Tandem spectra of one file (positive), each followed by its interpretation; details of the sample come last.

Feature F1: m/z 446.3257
446.325=85.1(C27H44NO4+ (precursor)) 149.023=72.5(C8H5O3+)
119.085=66.8(C9H11+) 85.028=100.0(C4H5O2+)
69.063=49.7
Call: The ion is C27H44NO4+. Energy setting: 27.5.

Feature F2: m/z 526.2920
386.277=7.3 385.273=100.0(C25H37O3+)
131.085=8.3(C10H11+) 119.085=10.1(C9H11+)
117.070=6.4(C9H9+) 107.085=6.5(C8H11+)
105.070=9.4(C8H9+) 95.085=9.0(C7H11+)
93.070=15.9(C7H9+) 91.054=16.2(C7H7+)
81.070=10.8(C6H9+) 79.054=14.7(C6H7+)
69.092=6.4 67.054=13.1(C5H7+)
Call: Fragments are those of a lysophosphatidylethanolamine. Mass fits LPE 22:6, C27H44NO7P, as [M+H]+. Energy setting: 27.5.

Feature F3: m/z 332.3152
332.315=100.0(C19H42NO3+ (precursor)) 314.305=2.4(C19H40NO2+)
271.282=2.5 270.279=25.5(C17H36NO+)
150.112=3.2(C6H16NO3+) 132.102=1.5(C6H14NO2+)
102.091=2.8(C5H12NO+) 98.984=1.4
88.076=13.2(C4H10NO+) 85.101=0.8
71.085=1.5(C5H11+) 70.065=2.8(C4H8N+)
57.070=1.4(C4H9+)
Call: Ion C19H42NO3+, likely [M+H]+ of C19H41NO3; structure open. Class: Organonitrogen compounds. Energy setting: 27.5.
Structure candidates for C19H41NO3 [M+H]+, most likely first: CCCCCCCCCCCCCN(CCO)CCOCCO (in silico): 20% | something else: 80%

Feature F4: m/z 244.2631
244.263=100.0(C15H34NO+ (precursor)) 226.253=1.0(C15H32N+)
226.216=7.9 226.180=0.7
107.967=3.7 100.075=1.3
90.976=1.3 85.101=4.0(C6H13+)
71.085=7.2(C5H11+) 62.060=17.7(C2H8NO+)
57.070=8.7(C4H9+)
Call: Ion C15H34NO+, likely [M+H]+ of C15H33NO; structure open. Energy setting: 27.5.
Structure candidates for C15H33NO [M+H]+, most likely first: 2-(tridecan-2-ylamino)ethanol, CCCCCCCCCCCC(C)NCCO: 15% | something else: 85%

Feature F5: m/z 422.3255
422.326=100.0(C25H44NO4+ (precursor)) 95.085=17.1(C7H11+)
85.028=93.1(C4H5O2+) 81.070=18.0(C6H9+)
69.082=17.0 69.057=17.4
69.018=15.6 60.081=21.5(C3H10N+)
Call: The ion is C25H44NO4+. Class: Fatty Acyls. Energy setting: 27.5.

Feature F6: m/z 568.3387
184.073=100.0 125.000=5.7(C2H6O4P+)
104.107=8.2(C5H14NO+) 86.096=13.0(C5H12N+)
60.081=3.0
Call: Fragments are those of a lysophosphatidylcholine. Mass fits LPC 22:6, C30H50NO7P, as [M+H]+. Energy setting: 27.5.

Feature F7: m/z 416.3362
416.336=98.2(C23H46NO5+ (precursor)) 339.251=4.8(C20H35O4+)
145.050=9.0(C6H9O4+) 120.089=10.7
119.085=17.3(C9H11+) 103.039=4.7(C4H7O3+)
89.060=4.4 85.028=100.0(C4H5O2+)
60.081=13.4(C3H10N+)
Call: Lipid: CAR 16:0;O (C23H45NO5, [M+H]+). The places of the oxygens and of any double bond are not determined. Energy setting: 27.5.

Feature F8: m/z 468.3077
468.307=8.5(C22H47NO7P+ (precursor)) 450.295=7.3
283.174=11.2 184.073=81.8
148.083=4.8 147.080=8.1(C10H11O+)
134.104=51.5 133.101=100.0(C10H13+)
125.000=4.5(C2H6O4P+) 104.107=55.2(C5H14NO+)
91.054=12.0(C7H7+) 89.059=17.6(C4H9O2+)
86.096=12.6(C5H12N+) 60.081=5.4(C3H10N+)
Call: lysophosphatidylcholine; LPC 14:0; C22H46NO7P; [M+H]+. Energy setting: 27.5.

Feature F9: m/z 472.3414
472.342=100.0(C29H46NO4+ (precursor)) 119.085=17.9(C9H11+)
95.085=16.3(C7H11+) 93.070=19.8(C7H9+)
91.054=19.7(C7H7+) 85.028=83.0(C4H5O2+)
81.070=18.8(C6H9+) 79.054=20.0(C6H7+)
69.050=17.3 69.033=18.9(C4H5O+)
67.054=23.4(C5H7+) 60.081=31.5(C3H10N+)
Call: The ion is C29H46NO4+. Class: Fatty Acyls. Energy setting: 27.5.

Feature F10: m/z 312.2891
312.290=53.9(C19H38NO2+ (precursor)) 253.216=100.0(C16H29O2+)
107.967=25.9 90.976=21.5
85.028=68.5(C4H5O2+)
Call: The ion is C19H38NO2+. Energy setting: 27.5.

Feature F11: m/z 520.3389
184.073=100.0 125.000=3.5
104.107=23.2(C5H14NO+) 86.096=9.7(C5H12N+)
Call: Lipid: LPC 18:2 (C26H50NO7P, [M+H]+). Energy setting: 27.5.

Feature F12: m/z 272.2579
272.258=100.0(C16H34NO2+ (precursor)) 254.248=35.2(C16H32NO+)
244.263=57.8(C15H34NO+) 62.060=39.7(C2H8NO+)
Call: Ion C16H34NO2+, likely [M+H]+ of C16H33NO2; structure open. Energy setting: 27.5.
Structure candidates for C16H33NO2 [M+H]+, most likely first: Myristoyl Ethanolamide, CCCCCCCCCCCCCC(=O)NCCO: 35% | something else: 65%

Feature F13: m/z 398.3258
398.326=80.8(C23H44NO4+ (precursor)) 339.252=6.7(C20H35O4+)
149.023=4.6 144.102=3.7
85.028=100.0(C4H5O2+) 60.081=14.1(C3H10N+)
Call: [M+H]+ of CAR 16:1, C23H43NO4 (rule-based lipid annotation). Energy setting: 27.5.

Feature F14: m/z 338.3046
338.304=58.5(C21H40NO2+ (precursor)) 279.231=100.0(C18H31O2+)
184.889=35.9 150.099=62.6
149.096=52.9(C10H13O+) 135.117=26.4(C10H15+)
111.080=38.0(C7H11O+) 95.085=28.8(C7H11+)
85.065=25.5(C5H9O+) 83.085=25.7(C6H11+)
81.070=41.3(C6H9+) 69.069=29.4(C5H9+)
57.070=32.7(C4H9+)
Call: The ion is C21H40NO2+. Energy setting: 27.5.

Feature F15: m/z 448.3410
448.341=100.0(C27H46NO4+ (precursor)) 157.049=5.9(C7H9O4+)
144.101=5.8(C7H14NO2+) 121.101=10.4(C9H13+)
109.101=6.0(C8H13+) 107.085=7.6(C8H11+)
95.085=13.2(C7H11+) 93.070=11.6(C7H9+)
85.028=90.7(C4H5O2+) 81.070=16.3(C6H9+)
79.054=7.6(C6H7+) 69.070=5.9(C5H9+)
67.054=11.7(C5H7+) 60.081=24.6(C3H10N+)
Call: CAR 20:4, C27H45NO4, [M+H]+ (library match). Compound class: acylcarnitine. Energy setting: 27.5.

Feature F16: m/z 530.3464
189.112=15.1(C9H17O4+) 171.101=16.4(C9H15O3+)
153.091=8.2(C9H13O2+) 149.096=19.8(C10H13O+)
147.080=3.9 134.104=3.5
133.101=100.0(C10H13+) 127.075=4.5(C7H11O2+)
111.080=6.6(C7H11O+) 91.054=7.9(C7H7+)
85.065=7.0(C5H9O+) 57.070=4.3(C4H9+)
Call: Ion C31H48NO6+, likely [M+NH4]+ of C31H44O6; structure open. Class: Benzene and substituted derivatives. Energy setting: 27.5.

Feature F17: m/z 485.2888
149.096=3.8(C10H13O+) 133.101=100.0(C10H13+)
91.054=12.5(C7H7+)
Call: C29H40O6, [M+H]+: CCCc1ccc(C2OC(C(O)CO)C3OC(c4ccc(CCC)cc4)OC(CCC)C3O2)cc1 or an isomer (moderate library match). (Benzene and substituted derivatives). Energy setting: 27.5.

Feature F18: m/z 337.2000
171.101=21.9(C9H15O3+) 153.091=24.6(C9H13O2+)
149.096=100.0(C10H13O+) 133.101=30.3(C10H13+)
127.075=13.8(C7H11O2+) 111.080=33.6(C7H11O+)
109.065=19.5(C7H9O+) 93.070=11.7(C7H9+)
85.065=21.4(C5H9O+) 81.070=18.3(C6H9+)
79.054=16.2(C6H7+) 69.034=10.1(C4H5O+)
67.054=9.1(C5H7+) 57.070=12.0(C4H9+)
Call: Ion C19H29O5+, likely [M+H]+ of C19H28O5; structure open. Energy setting: 27.5.

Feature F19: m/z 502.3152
189.112=13.5(C9H17O4+) 171.101=16.0(C9H15O3+)
153.091=6.8(C9H13O2+) 149.096=24.4(C10H13O+)
147.080=4.0(C10H11O+) 134.104=3.3
133.101=100.0(C10H13+) 127.075=4.7
111.080=8.6 109.064=3.5(C7H9O+)
91.054=7.5(C7H7+) 85.065=6.3(C5H9O+)
81.070=3.4
Call: Level 3: C29H40O6 | [M+NH4]+ | CCCc1ccc(C2OC(C(O)CO)C3OC(c4ccc(CCC)cc4)OC(CCC)C3O2)cc1 or isomer. Belongs to Benzenoids > Benzene and substituted derivatives. Energy setting: 27.5.

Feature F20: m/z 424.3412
424.341=84.6(C25H46NO4+ (precursor)) 239.149=5.8
144.102=3.9 133.086=6.0
97.101=3.4 95.085=3.4
89.060=7.0 85.028=100.0(C4H5O2+)
83.085=5.3(C6H11+) 81.070=3.4
69.070=8.5(C5H9+) 68.992=4.1
60.081=17.0(C3H10N+) 55.054=4.2(C4H7+)
Call: The ion is C25H46NO4+. Energy setting: 27.5.

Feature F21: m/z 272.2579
272.258=31.8(C16H34NO2+ (precursor)) 255.251=6.3
254.247=100.0(C16H32NO+) 100.075=14.4(C5H10NO+)
86.060=5.7(C4H8NO+) 62.060=7.3(C2H8NO+)
57.070=3.9
Call: Ion C16H34NO2+, likely [M+H]+ of C16H33NO2; structure open. Energy setting: 27.5.
Structure candidates for C16H33NO2 [M+H]+, most likely first: CCCCCCCCCCCCN1CCOC(O)C1 (in silico): 11% | something else: 89%

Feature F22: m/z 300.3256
300.325=100.0(C19H42NO+ (precursor)) 244.263=17.7(C15H34NO+)
140.143=9.0(C9H18N+) 89.059=8.6
62.060=8.4(C2H8NO+) 58.065=17.8(C3H8N+)
Call: The ion is C19H42NO+. Energy setting: 27.5.

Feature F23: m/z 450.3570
450.357=100.0(C27H48NO4+ (precursor)) 218.165=39.5
95.085=24.6(C7H11+) 85.028=91.4(C4H5O2+)
81.070=24.0(C6H9+) 69.071=23.1
68.961=26.8 60.081=23.9(C3H10N+)
Call: The ion is C27H48NO4+. Energy setting: 27.5.

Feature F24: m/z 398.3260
398.326=64.4(C23H44NO4+ (precursor)) 339.252=18.0(C20H35O4+)
255.232=6.3(C16H31O2+) 237.221=7.9(C16H29O+)
149.023=10.8 85.028=100.0(C4H5O2+)
69.041=6.6 69.021=7.8
68.987=6.5 68.948=7.3
60.081=8.9(C3H10N+)
Call: acylcarnitine; CAR 16:1; C23H43NO4; [M+H]+. Energy setting: 27.5.

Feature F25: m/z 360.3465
360.346=100.0(C21H46NO3+ (precursor)) 342.336=2.1(C21H44NO2+)
299.313=3.0 298.310=24.6(C19H40NO+)
150.112=2.6(C6H16NO3+) 129.018=1.7
102.091=2.9(C5H12NO+) 88.075=13.0(C4H10NO+)
71.085=1.3(C5H11+) 70.065=3.5(C4H8N+)
57.070=1.5(C4H9+)
Call: Ion C21H46NO3+, likely [M+H]+ of C21H45NO3; structure open. Class: Organonitrogen compounds. Energy setting: 27.5.
Structure candidates for C21H45NO3 [M+H]+, most likely first: CCCCCCCCCCCCCCCN(CCO)CCOCCO (in silico): 22% | something else: 78%

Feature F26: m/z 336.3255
336.326=50.4(C22H42NO+ (precursor)) 319.299=99.9(C22H39O+)
301.289=58.1(C22H37+) 135.116=26.4(C10H15+)
133.101=35.1(C10H13+) 123.116=35.6(C9H15+)
121.101=43.7(C9H13+) 109.101=70.7(C8H13+)
97.101=45.7(C7H13+) 95.085=100.0(C7H11+)
83.085=52.8(C6H11+) 81.070=87.8(C6H9+)
69.070=46.4(C5H9+) 67.054=37.5(C5H7+)
Call: The ion is C22H42NO+. Energy setting: 27.5.

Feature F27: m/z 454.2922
393.239=5.2(C19H38O6P+) 314.276=7.3
313.273=100.0(C19H37O3+) 282.278=8.1(C18H36NO+)
155.010=6.0(C3H8O5P+) 95.085=4.8(C7H11+)
85.101=3.3 71.085=5.5(C5H11+)
62.060=17.4(C2H8NO+) 57.070=5.1(C4H9+)
Call: LPE 16:0, C21H44NO7P, [M+H]+; lysophosphatidylethanolamine by its class-specific fragments. Energy setting: 27.5.

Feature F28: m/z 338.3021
338.302=100.0(C19H41NNaO2+ (precursor)) 303.305=28.9
184.889=28.4 135.117=23.7(C10H15+)
97.101=37.5(C7H13+) 83.085=38.5(C6H11+)
81.070=24.9(C6H9+) 69.070=28.1(C5H9+)
69.014=26.5 57.070=25.4(C4H9+)
Call: The ion is C19H41NNaO2+. This ion alone may not settle the call. Energy setting: 27.5.

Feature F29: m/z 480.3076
373.210=7.1 340.292=7.9
339.289=100.0(C21H39O3+) 308.295=7.7(C20H38NO+)
155.010=8.5(C3H8O5P+) 69.013=6.3
68.951=6.7 62.060=24.7(C2H8NO+)
Call: Fragments are those of a lysophosphatidylethanolamine. Mass fits LPE 18:1, C23H46NO7P, as [M+H]+. Energy setting: 27.5.

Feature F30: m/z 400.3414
400.341=87.1(C23H46NO4+ (precursor)) 341.268=12.2(C20H37O4+)
239.236=3.6 85.028=100.0(C4H5O2+)
60.081=13.2(C3H10N+)
Call: The ion is C23H46NO4+. Class: Fatty Acyls. Energy setting: 27.5.

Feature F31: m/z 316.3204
316.320=100.0(C19H42NO2+ (precursor)) 298.309=2.6(C19H40NO+)
106.086=12.5 102.091=0.8
88.075=7.1 85.101=1.0(C6H13+)
71.085=1.7(C5H11+) 70.065=2.6
68.990=1.1 57.070=2.0(C4H9+)
Call: The ion is C19H42NO2+. Energy setting: 27.5.

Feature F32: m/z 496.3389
496.339=13.7(C24H51NO7P+ (precursor)) 478.328=10.9(C24H49NO6P+)
184.073=100.0 125.000=6.7(C2H6O4P+)
104.107=86.2(C5H14NO+) 86.096=16.6(C5H12N+)
60.081=6.2(C3H10N+)
Call: Fragments are those of a lysophosphatidylcholine. Mass fits LPC 16:0, C24H50NO7P, as [M+H]+. Energy setting: 27.5.

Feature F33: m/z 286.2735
286.273=32.2(C17H36NO2+ (precursor)) 269.267=7.6
268.263=100.0(C17H34NO+) 100.075=13.9(C5H10NO+)
86.060=6.5(C4H8NO+) 69.101=6.2
69.067=5.6
Call: Ion C17H36NO2+, likely [M+H]+ of C17H35NO2; structure open. Energy setting: 27.5.
